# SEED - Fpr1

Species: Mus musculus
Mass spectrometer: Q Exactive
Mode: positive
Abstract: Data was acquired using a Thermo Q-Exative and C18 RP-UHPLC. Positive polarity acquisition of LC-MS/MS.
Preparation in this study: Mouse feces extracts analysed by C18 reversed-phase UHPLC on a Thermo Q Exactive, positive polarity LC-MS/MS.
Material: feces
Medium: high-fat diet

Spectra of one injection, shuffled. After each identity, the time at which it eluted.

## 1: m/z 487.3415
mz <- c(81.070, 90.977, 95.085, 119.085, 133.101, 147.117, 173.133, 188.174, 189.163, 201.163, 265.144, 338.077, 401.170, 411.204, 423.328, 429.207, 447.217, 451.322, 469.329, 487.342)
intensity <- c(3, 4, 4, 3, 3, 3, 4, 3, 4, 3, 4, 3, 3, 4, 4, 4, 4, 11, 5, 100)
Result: Ion formula C30H47O5+; adduct and structure open. Likely class: Prenol lipids. RT = 5.7 min.
Peak formulas, by exact mass: 81.070 C6H9+; 95.085 C7H11+; 119.085 C9H11+; 133.101 C10H13+; 147.117 C11H15+; 173.133 C13H17+; 189.163 C14H21+; 201.163 C15H21+; 265.144 C15H21O4+; 451.322 C30H43O3+ loss of 2 H2O; 487.342 C30H47O5+ precursor

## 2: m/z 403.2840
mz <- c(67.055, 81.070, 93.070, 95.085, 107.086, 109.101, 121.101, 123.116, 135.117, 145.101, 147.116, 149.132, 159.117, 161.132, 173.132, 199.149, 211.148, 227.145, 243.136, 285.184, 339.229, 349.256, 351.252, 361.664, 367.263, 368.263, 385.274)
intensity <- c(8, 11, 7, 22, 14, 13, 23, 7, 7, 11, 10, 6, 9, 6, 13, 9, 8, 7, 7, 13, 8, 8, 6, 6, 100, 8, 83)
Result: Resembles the [M+H]+ spectrum of Carda-5,20(22)-dienolide, 3,14-dihydroxy-, (3beta,9xi)- (CC12CCC(O)CC1=CCC1C2CCC2(C)C(C3=CC(=O)OC3)CCC12O, m/z 373.2373); the precursor differs by +C2H6. Ion C25H39O4+, neutral C25H38O4. The link is tentative. RT = 5.1 min.
Peak formulas, by exact mass: 67.055 C5H7+; 81.070 C6H9+; 93.070 C7H9+; 95.085 C7H11+; 107.086 C8H11+; 109.101 C8H13+; 121.101 C9H13+; 123.116 C9H15+; 135.117 C10H15+; 145.101 C11H13+; 147.116 C11H15+; 149.132 C11H17+; 159.117 C12H15+; 161.132 C12H17+; 173.132 C13H17+; 367.263 C25H35O2+ loss of 2 H2O; 385.274 C25H37O3+ loss of H2O

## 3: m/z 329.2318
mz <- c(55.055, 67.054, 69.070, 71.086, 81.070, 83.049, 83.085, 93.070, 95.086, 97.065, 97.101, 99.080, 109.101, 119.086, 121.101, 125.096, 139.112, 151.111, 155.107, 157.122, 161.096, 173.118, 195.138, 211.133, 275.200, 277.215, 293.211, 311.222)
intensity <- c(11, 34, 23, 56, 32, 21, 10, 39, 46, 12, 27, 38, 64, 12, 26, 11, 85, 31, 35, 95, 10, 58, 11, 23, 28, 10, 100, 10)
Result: Ion C18H33O5+, likely [M+H]+ of C18H32O5; structure open. RT = 4.7 min.
Peak formulas, by exact mass: 55.055 C4H7+; 67.054 C5H7+; 69.070 C5H9+; 71.086 C5H11+; 81.070 C6H9+; 83.049 C5H7O+; 83.085 C6H11+; 93.070 C7H9+; 95.086 C7H11+; 97.065 C6H9O+; 97.101 C7H13+; 99.080 C6H11O+; 109.101 C8H13+; 119.086 C9H11+; 121.101 C9H13+; 125.096 C8H13O+; 139.112 C9H15O+; 151.111 C10H15O+; 155.107 C9H15O2+; 157.122 C9H17O2+; 161.096 C11H13O+; 173.118 C9H17O3+; 195.138 C12H19O2+; 211.133 C12H19O3+; 275.200 C18H27O2+ loss of 3 H2O; 293.211 C18H29O3+ loss of 2 H2O; 311.222 C18H31O4+ loss of H2O

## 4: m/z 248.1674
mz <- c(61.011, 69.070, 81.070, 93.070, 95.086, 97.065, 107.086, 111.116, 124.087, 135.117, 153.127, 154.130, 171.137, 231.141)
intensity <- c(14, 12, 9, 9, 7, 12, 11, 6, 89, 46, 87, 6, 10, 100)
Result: Ion formula C12H26NO2S+; adduct and structure open. RT = 4.1 min.
Peak formulas, by exact mass: 61.011 C2H5S+; 69.070 C5H9+; 81.070 C6H9+; 93.070 C7H9+; 95.086 C7H11+; 97.065 C6H9O+; 107.086 C8H11+; 111.116 C8H15+; 135.117 C10H15+; 153.127 C10H17O+ loss of C2H9NOS; 171.137 C10H19O2+ loss of C2H7NS; 231.141 C12H23O2S+ loss of NH3

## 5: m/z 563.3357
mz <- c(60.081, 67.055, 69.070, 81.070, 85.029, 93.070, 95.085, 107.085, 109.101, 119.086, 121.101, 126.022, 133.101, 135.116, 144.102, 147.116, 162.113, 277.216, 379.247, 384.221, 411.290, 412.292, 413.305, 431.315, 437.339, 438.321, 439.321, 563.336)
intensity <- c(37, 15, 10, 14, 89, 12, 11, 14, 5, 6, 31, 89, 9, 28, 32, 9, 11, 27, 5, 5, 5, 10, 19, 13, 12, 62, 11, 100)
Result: Ion C27H51N2O8S+, likely [M+H]+ of C27H50N2O8S; structure open. RT = 4.6 min.
Candidates for C27H50N2O8S [M+H]+, with the chance of each: 0.19 C[N+](C)(C)CC(CC(=O)[O-])OC(=O)CCCCCCCC=CCCCCCCCC(=O)NCCS(=O)(=O)O (in silico); 0.81 not listed
Peak formulas, by exact mass: 60.081 C3H10N+; 67.055 C5H7+; 69.070 C5H9+; 81.070 C6H9+; 85.029 C4H5O2+; 93.070 C7H9+; 95.085 C7H11+; 107.085 C8H11+; 109.101 C8H13+; 119.086 C9H11+; 121.101 C9H13+; 126.022 C2H8NO3S+; 133.101 C10H13+; 135.116 C10H15+; 144.102 C7H14NO2+; 147.116 C11H15+; 162.113 C7H16NO3+; 277.216 C18H29O2+; 379.247 C22H35O5+; 384.221 C20H34NO4S+; 411.290 C19H43N2O5S+; 412.292 C22H40N2O5+•; 438.321 C25H44NO5+; 439.321 C21H47N2O5S+; 563.336 C27H51N2O8S+ precursor

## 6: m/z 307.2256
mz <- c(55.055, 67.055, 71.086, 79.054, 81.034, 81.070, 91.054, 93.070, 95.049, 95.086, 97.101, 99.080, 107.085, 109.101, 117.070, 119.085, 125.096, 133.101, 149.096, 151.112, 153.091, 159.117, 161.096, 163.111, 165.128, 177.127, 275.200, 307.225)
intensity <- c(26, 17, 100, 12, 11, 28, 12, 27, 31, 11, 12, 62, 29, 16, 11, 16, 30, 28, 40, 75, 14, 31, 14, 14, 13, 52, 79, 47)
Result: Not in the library, but it fragments like FA 18:3;O offset by +12.0000 = +C. Ion C19H31O3+, neutral C19H30O3. The formula is firmer than the structure. RT = 6.0 min.
Peak formulas, by exact mass: 55.055 C4H7+; 67.055 C5H7+; 71.086 C5H11+; 79.054 C6H7+; 81.034 C5H5O+; 81.070 C6H9+; 91.054 C7H7+; 93.070 C7H9+; 95.049 C6H7O+; 95.086 C7H11+; 97.101 C7H13+; 99.080 C6H11O+; 107.085 C8H11+; 109.101 C8H13+; 117.070 C9H9+; 119.085 C9H11+; 125.096 C8H13O+; 133.101 C10H13+; 149.096 C10H13O+; 151.112 C10H15O+; 159.117 C12H15+; 163.111 C11H15O+; 165.128 C11H17O+; 177.127 C12H17O+; 307.225 C19H31O3+ precursor

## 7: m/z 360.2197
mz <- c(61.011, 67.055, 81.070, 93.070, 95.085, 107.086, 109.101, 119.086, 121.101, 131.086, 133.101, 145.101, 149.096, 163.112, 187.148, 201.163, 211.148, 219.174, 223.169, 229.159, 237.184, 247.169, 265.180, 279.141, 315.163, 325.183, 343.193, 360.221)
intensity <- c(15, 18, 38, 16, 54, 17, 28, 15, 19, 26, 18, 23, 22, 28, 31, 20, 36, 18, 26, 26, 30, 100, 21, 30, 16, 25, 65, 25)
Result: Best ion formula, uncertain: C18H34NO4S+. RT = 4.3 min.
Peak formulas, by exact mass: 61.011 C2H5S+; 67.055 C5H7+; 81.070 C6H9+; 93.070 C7H9+; 95.085 C7H11+; 107.086 C8H11+; 109.101 C8H13+; 119.086 C9H11+; 121.101 C9H13+; 131.086 C10H11+; 133.101 C10H13+; 145.101 C11H13+; 149.096 C10H13O+; 163.112 C11H15O+; 187.148 C14H19+; 201.163 C15H21+; 211.148 C16H19+; 219.174 C15H23O+; 223.169 C14H23O2+; 229.159 C16H21O+; 237.184 C15H25O2+; 247.169 C16H23O2+; 265.180 C16H25O3+ loss of C2H9NOS; 279.141 C16H23O2S+ loss of C2H11NO2; 315.163 C16H27O4S+ loss of C2H7N; 325.183 C18H29O3S+ loss of H2O + NH3; 343.193 C18H31O4S+ loss of NH3; 360.221 C18H34NO4S+ precursor

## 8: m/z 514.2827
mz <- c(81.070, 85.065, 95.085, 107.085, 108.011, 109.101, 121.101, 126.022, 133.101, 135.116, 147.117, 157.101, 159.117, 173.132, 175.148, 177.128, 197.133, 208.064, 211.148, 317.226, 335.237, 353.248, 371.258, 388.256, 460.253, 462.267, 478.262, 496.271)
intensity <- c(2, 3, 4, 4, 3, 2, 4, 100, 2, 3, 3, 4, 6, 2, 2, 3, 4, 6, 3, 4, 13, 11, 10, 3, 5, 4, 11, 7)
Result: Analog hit: taurohyocholic acid | CC(CCC(=O)NCCS(=O)(=O)O)C1CCC2C3C(O)C(O)C4CC(O)CCC4(C)C3CCC12C | [M+H-H2O]+ | delta +15.9949 | +O. That gives C26H44NO7S+. Likely change: an extra oxygen (hydroxylated or oxidized form). The link is tentative. RT = 3.9 min.
Peak formulas, by exact mass: 81.070 C6H9+; 85.065 C5H9O+; 95.085 C7H11+; 108.011 C2H6NO2S+; 109.101 C8H13+; 121.101 C9H13+; 126.022 C2H8NO3S+; 133.101 C10H13+; 135.116 C10H15+; 147.117 C11H15+; 159.117 C12H15+; 173.132 C13H17+; 175.148 C13H19+; 177.128 C12H17O+; 197.133 C15H17+; 208.064 C7H14NO4S+; 211.148 C16H19+; 335.237 C24H31O+; 353.248 C24H33O2+; 371.258 C24H35O3+; 478.262 C26H40NO5S+ loss of 2 H2O; 496.271 C26H42NO6S+ loss of H2O

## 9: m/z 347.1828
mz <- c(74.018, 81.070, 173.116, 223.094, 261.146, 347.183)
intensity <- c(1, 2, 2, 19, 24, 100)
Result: Ion C18H28NaO5+, likely [M+Na]+ of C18H28O5; structure open. RT = 4.9 min.
Peak formulas, by exact mass: 81.070 C6H9+; 173.116 C9H17O3+; 223.094 C10H16NaO4+; 261.146 C14H22NaO3+ loss of C4H6O2; 347.183 C18H28NaO5+ precursor

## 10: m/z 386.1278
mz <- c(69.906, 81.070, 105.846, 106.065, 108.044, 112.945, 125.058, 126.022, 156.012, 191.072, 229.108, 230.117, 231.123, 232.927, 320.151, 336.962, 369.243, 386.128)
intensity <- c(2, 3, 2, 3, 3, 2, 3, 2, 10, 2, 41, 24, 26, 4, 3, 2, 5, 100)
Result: Ion C18H20N5O3S+, likely [M+H]+ of C18H19N5O3S; structure open. Likely class: Benzene and substituted derivatives. RT = 5.2 min.
Candidates for C18H19N5O3S [M+H]+, with the chance of each: 0.11 Nc1ccc(S(=O)(=O)Nc2nc3ccccc3nc2N2CCOCC2)cc1; 0.89 not listed
Peak formulas, by exact mass: 81.070 C6H9+; 106.065 C7H8N+; 108.044 C6H6NO+; 126.022 C2H8NO3S+; 156.012 C6H6NO2S+; 229.108 C12H13N4O+; 230.117 C12H14N4O+•; 231.123 C12H15N4O+; 320.151 C18H18N5O+ loss of H2O2S; 386.128 C18H20N5O3S+ precursor

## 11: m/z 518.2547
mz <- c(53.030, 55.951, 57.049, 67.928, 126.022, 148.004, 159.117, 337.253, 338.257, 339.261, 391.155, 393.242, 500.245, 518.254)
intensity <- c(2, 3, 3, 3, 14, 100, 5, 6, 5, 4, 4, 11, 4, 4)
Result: Ion C26H41NNaO6S+, likely [M+Na]+ of C26H41NO6S; structure open. Likely class: Steroids and steroid derivatives. RT = 3.6 min.
Peak formulas, by exact mass: 126.022 C2H8NO3S+; 159.117 C12H15+; 500.245 C26H39NNaO5S+ loss of H2O; 518.254 C26H41NNaO6S+ precursor

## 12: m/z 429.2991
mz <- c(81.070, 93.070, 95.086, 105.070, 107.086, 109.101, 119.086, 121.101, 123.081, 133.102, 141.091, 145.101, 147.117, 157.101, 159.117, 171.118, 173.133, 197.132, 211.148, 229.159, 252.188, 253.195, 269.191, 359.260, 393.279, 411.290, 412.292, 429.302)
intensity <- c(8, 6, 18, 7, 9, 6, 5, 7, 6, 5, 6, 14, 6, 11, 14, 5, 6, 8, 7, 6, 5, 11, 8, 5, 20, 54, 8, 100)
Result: Level 3: related to the [M+H-2H2O]+ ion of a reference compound, CC(CCCC(CO)C(=O)O)C1CCC2C3C(O)CC4CC(O)CCC4(C)C3CC(O)C12C, with -H2 (-2.0157 Da). That gives C27H41O4+. The formula is firmer than the structure. RT = 4.4 min.
Peak formulas, by exact mass: 93.070 C7H9+; 95.086 C7H11+; 105.070 C8H9+; 107.086 C8H11+; 109.101 C8H13+; 119.086 C9H11+; 121.101 C9H13+; 133.102 C10H13+; 141.091 C8H13O2+; 145.101 C11H13+; 147.117 C11H15+; 157.101 C12H13+; 159.117 C12H15+; 171.118 C13H15+; 173.133 C13H17+; 197.132 C15H17+; 211.148 C16H19+; 229.159 C16H21O+; 253.195 C19H25+; 393.279 C27H37O2+ loss of 2 H2O; 411.290 C27H39O3+ loss of H2O; 429.302 C27H41O4+ precursor

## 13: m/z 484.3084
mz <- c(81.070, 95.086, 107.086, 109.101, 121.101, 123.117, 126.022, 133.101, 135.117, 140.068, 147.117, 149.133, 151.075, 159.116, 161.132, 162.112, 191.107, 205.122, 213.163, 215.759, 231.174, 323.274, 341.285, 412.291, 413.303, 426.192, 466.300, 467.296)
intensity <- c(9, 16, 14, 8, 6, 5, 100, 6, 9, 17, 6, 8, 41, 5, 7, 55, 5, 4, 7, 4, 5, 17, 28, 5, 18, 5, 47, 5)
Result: [M+H]+ of C26H45NO5S: Taurolithocholic acid, CC(CCC(=O)NCCS(=O)(=O)O)C1CCC2C3CCC4CC(O)CCC4(C)C3CCC12C, or an isomer much like it. Likely class: Steroids and steroid derivatives. RT = 5.2 min.
Candidates for C26H45NO5S [M+H]+, with the chance of each: 0.33 Taurolithocholic acid, CC(CCC(=O)NCCS(=O)(=O)O)C1CCC2C3CCC4CC(O)CCC4(C)C3CCC12C; 0.08 CC(CCC(=O)NCCS(=O)(=O)O)C1CCC2C3C(O)CC4CCCCC4(C)C3CCC12C; 0.04 CC(CCC(=O)NCCS(=O)(=O)O)C1CCC2C3CCC4CC(O)CCC4(C)C3CC(C)C12; 0.55 not listed
Peak formulas, by exact mass: 81.070 C6H9+; 95.086 C7H11+; 107.086 C8H11+; 109.101 C8H13+; 121.101 C9H13+; 123.117 C9H15+; 126.022 C2H8NO3S+; 133.101 C10H13+; 135.117 C10H15+; 147.117 C11H15+; 149.133 C11H17+; 151.075 C9H11O2+; 159.116 C12H15+; 161.132 C12H17+; 162.112 C7H16NO3+; 191.107 C12H15O2+; 205.122 C13H17O2+; 231.174 C16H23O+; 323.274 C24H35+; 341.285 C24H37O+

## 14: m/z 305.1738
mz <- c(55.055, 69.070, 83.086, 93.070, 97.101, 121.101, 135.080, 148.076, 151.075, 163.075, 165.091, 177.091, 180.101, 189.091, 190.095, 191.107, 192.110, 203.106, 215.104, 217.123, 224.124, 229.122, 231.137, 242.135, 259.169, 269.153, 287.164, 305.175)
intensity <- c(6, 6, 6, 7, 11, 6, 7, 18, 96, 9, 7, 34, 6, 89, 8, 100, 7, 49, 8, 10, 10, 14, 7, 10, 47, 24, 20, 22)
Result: Best ion formula, uncertain: C18H25O4+. RT = 4.5 min.
Peak formulas, by exact mass: 55.055 C4H7+; 69.070 C5H9+; 83.086 C6H11+; 93.070 C7H9+; 97.101 C7H13+; 121.101 C9H13+; 135.080 C9H11O+; 151.075 C9H11O2+; 163.075 C10H11O2+; 165.091 C10H13O2+; 177.091 C11H13O2+; 189.091 C12H13O2+; 191.107 C12H15O2+; 203.106 C13H15O2+; 217.123 C14H17O2+ loss of C4H8O2; 229.122 C15H17O2+ loss of C3H8O2; 231.137 C15H19O2+ loss of C3H6O2; 259.169 C17H23O2+ loss of CH2O2; 269.153 C18H21O2+ loss of 2 H2O; 287.164 C18H23O3+ loss of H2O; 305.175 C18H25O4+ precursor

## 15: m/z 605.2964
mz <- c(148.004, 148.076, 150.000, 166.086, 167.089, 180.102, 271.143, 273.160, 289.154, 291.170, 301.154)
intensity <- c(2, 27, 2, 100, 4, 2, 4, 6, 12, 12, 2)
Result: Ion formula C33H41N4O7+; adduct and structure open. Likely class: Tetrapyrroles and derivatives. RT = 4.5 min.
Peak formulas, by exact mass: 148.076 C9H10NO+; 166.086 C9H12NO2+; 271.143 C16H19N2O2+; 273.160 C16H21N2O2+; 289.154 C16H21N2O3+; 291.170 C16H23N2O3+

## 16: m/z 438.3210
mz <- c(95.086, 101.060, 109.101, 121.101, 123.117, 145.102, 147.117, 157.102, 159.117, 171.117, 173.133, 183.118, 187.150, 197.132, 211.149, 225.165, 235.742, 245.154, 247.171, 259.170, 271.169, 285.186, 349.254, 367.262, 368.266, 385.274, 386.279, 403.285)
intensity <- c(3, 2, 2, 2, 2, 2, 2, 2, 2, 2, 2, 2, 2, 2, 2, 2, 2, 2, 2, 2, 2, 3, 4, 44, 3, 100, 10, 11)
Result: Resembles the [M+NH4]+ spectrum of trihydroxycholestanoic acid (CC(CCCC(C)C1CCC2C3C(O)CC4CC(O)CCC4(C)C3CC(O)C12C)C(=O)O, m/z 468.3684); the precursor differs by -C2H6. Formula C25H40O5, [M+NH4]+. The link is tentative. RT = 5.0 min.
Peak formulas, by exact mass: 95.086 C7H11+; 109.101 C8H13+; 121.101 C9H13+; 123.117 C9H15+; 145.102 C11H13+; 147.117 C11H15+; 157.102 C12H13+; 159.117 C12H15+; 171.117 C13H15+; 173.133 C13H17+; 183.118 C14H15+; 197.132 C15H17+; 211.149 C16H19+; 367.262 C25H35O2+ loss of H9NO3; 385.274 C25H37O3+ loss of 2 H2O + NH3; 403.285 C25H39O4+ loss of H2O + NH3

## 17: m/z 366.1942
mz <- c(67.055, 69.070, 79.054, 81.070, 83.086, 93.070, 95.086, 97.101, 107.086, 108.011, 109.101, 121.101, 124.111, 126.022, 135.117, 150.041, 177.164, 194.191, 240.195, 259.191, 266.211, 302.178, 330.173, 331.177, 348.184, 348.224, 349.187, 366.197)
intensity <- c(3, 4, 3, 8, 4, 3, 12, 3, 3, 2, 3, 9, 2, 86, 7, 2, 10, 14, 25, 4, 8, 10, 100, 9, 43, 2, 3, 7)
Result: Ion C16H32NO6S+, likely [M+H]+ of C16H31NO6S; structure open. Likely class: Fatty Acyls. RT = 4.2 min.
Candidates for C16H31NO6S [M+H]+, with the chance of each: 0.18 O=C(O)CCCCCCCCCCCCC(=O)NCCS(=O)(=O)O (in silico); 0.82 not listed
Peak formulas, by exact mass: 81.070 C6H9+; 83.086 C6H11+; 95.086 C7H11+; 121.101 C9H13+; 126.022 C2H8NO3S+; 135.117 C10H15+; 177.164 C13H21+; 194.191 C13H24N+; 240.195 C14H26NO2+; 266.211 C16H28NO2+ loss of H4O4S; 302.178 C15H28NO3S+ loss of CH2O2 + H2O; 330.173 C16H28NO4S+ loss of 2 H2O; 348.184 C16H30NO5S+ loss of H2O; 366.197 C16H32NO6S+ precursor

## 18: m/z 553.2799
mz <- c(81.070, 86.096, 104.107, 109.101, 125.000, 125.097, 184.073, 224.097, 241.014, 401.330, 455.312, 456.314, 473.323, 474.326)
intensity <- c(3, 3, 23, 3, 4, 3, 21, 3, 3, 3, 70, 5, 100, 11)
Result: Ion C27H46NaO8S+, likely [M+Na]+ of C27H46O8S; structure open. Likely class: Steroids and steroid derivatives. RT = 4.4 min.
Peak formulas, by exact mass: 184.073 C9H12O4+•; 455.312 C27H44NaO4+ loss of H2O4S; 473.323 C27H46NaO5+ loss of SO3
